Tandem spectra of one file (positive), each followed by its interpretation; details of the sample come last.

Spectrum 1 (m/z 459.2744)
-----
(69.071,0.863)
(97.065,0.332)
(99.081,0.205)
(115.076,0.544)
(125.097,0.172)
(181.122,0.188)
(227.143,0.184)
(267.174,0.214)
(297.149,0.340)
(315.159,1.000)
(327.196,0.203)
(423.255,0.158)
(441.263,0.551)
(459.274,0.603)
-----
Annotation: The ion is C27H39O6+. Observed at 373 s.
Annotated peaks: 69.071 = C5H9+ | 97.065 = C6H9O+ | 99.081 = C6H11O+ | 115.076 = C6H11O2+ | 125.097 = C8H13O+ | 181.122 = C11H17O2+ | 227.143 = C16H19O+ | 267.174 = C19H23O+ | 297.149 = C19H21O3+ | 315.159 = C19H23O4+ | 327.196 = C21H27O3+ | 441.263 = C27H37O5+ loss of H2O | 459.274 = precursor

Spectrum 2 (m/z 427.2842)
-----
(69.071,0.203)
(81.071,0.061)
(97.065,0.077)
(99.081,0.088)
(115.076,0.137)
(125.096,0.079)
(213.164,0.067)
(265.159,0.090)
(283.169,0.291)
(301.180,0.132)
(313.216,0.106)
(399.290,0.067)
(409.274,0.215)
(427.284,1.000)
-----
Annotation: The ion is C27H39O4+. Observed at 378 s.
Annotated peaks: 69.071 = C5H9+ | 81.071 = C6H9+ | 97.065 = C6H9O+ | 99.081 = C6H11O+ | 115.076 = C6H11O2+ | 125.096 = C8H13O+ | 213.164 = C16H21+ | 265.159 = C19H21O+ | 283.169 = C19H23O2+ | 301.180 = C19H25O3+ | 313.216 = C21H29O2+ | 399.290 = C26H39O3+ loss of CO | 409.274 = C27H37O3+ loss of H2O | 427.284 = precursor

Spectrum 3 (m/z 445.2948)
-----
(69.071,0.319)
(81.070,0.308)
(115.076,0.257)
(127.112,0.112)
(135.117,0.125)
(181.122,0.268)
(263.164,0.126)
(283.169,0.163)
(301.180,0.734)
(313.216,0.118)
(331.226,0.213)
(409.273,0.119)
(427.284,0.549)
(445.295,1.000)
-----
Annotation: The ion is C27H41O5+. May be an in-source fragment. Observed at 379 s.
Annotated peaks: 69.071 = C5H9+ | 81.070 = C6H9+ | 115.076 = C6H11O2+ | 127.112 = C8H15O+ | 135.117 = C10H15+ | 181.122 = C11H17O2+ | 263.164 = C16H23O3+ | 283.169 = C19H23O2+ | 301.180 = C19H25O3+ | 313.216 = C21H29O2+ | 331.226 = C21H31O3+ | 409.273 = C27H37O3+ loss of 2 H2O | 427.284 = C27H39O4+ loss of H2O | 445.295 = precursor

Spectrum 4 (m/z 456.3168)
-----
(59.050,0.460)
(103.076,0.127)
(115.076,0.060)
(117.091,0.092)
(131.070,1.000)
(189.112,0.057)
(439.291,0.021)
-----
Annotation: Ion C21H46NO9+, likely [M+NH4]+ of C21H42O9; structure open. Observed at 380 s.
Ranked candidates for C21H42O9 [M+NH4]+: CC(O)COC(C)COC(C)COC(C)COC(C)COC(C)COC(C)C(=O)O (in silico) 15% | CC(O)COC(C)COC(C)COC(C)COC(C)COC(C)COCCC(=O)O 5% | something else 80%
Annotated peaks: 59.050 = C3H7O+ | 103.076 = C5H11O2+ | 115.076 = C6H11O2+ | 117.091 = C6H13O2+ | 131.070 = C6H11O3+ | 189.112 = C9H17O4+

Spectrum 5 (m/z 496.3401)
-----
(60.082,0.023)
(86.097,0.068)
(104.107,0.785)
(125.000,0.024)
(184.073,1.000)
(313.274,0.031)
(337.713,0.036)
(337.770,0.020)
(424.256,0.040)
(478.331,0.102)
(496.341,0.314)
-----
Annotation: Fragments are those of a lysophosphatidylcholine. Mass fits LPC 16:0, C24H50NO7P, as [M+H]+. The spectrum gives chain length, not branching or attachment site. Observed at 385 s.
Annotated peaks: 86.097 = C5H12N+ | 104.107 = C5H14NO+ | 184.073 = C5H15NO4P+ | 478.331 = C24H49NO6P+ loss of H2O | 496.341 = precursor

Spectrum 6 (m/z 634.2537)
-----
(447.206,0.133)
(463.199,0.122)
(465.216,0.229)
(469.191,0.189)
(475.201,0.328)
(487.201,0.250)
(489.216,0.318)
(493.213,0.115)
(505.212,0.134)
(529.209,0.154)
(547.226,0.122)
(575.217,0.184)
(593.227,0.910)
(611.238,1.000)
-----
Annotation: Unassigned. Observed at 392 s.

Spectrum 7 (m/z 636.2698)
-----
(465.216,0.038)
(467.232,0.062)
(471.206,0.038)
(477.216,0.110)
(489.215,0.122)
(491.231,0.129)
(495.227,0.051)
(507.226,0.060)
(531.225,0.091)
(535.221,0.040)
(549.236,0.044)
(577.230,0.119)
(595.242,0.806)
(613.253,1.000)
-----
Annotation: No confident match or formula. Observed at 401 s.

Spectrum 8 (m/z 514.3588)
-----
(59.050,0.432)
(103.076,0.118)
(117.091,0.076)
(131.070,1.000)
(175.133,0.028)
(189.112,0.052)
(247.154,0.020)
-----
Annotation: Ion C24H52NO10+, likely [M+NH4]+ of C24H48O10; structure open. Observed at 404 s.
Ranked candidates for C24H48O10 [M+NH4]+: CC(O)COC(C)COC(C)COC(C)COC(C)COC(C)COC(C)COC(C)C(=O)O (in silico) 16% | CC(O)COC(C)COC(C)COC(C)C(=O)OC(C)COC(C)COC(C)COC(C)CO 8% | CC(O)COC(C)COC(C)COC(C)COC(C)COC(C)COC(C)COCCC(=O)O 4% | something else 72%
Annotated peaks: 59.050 = C3H7O+ | 103.076 = C5H11O2+ | 117.091 = C6H13O2+ | 131.070 = C6H11O3+ | 189.112 = C9H17O4+

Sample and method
Species: Rohdea japonica
MS platform: Orbitrap Fusion
Study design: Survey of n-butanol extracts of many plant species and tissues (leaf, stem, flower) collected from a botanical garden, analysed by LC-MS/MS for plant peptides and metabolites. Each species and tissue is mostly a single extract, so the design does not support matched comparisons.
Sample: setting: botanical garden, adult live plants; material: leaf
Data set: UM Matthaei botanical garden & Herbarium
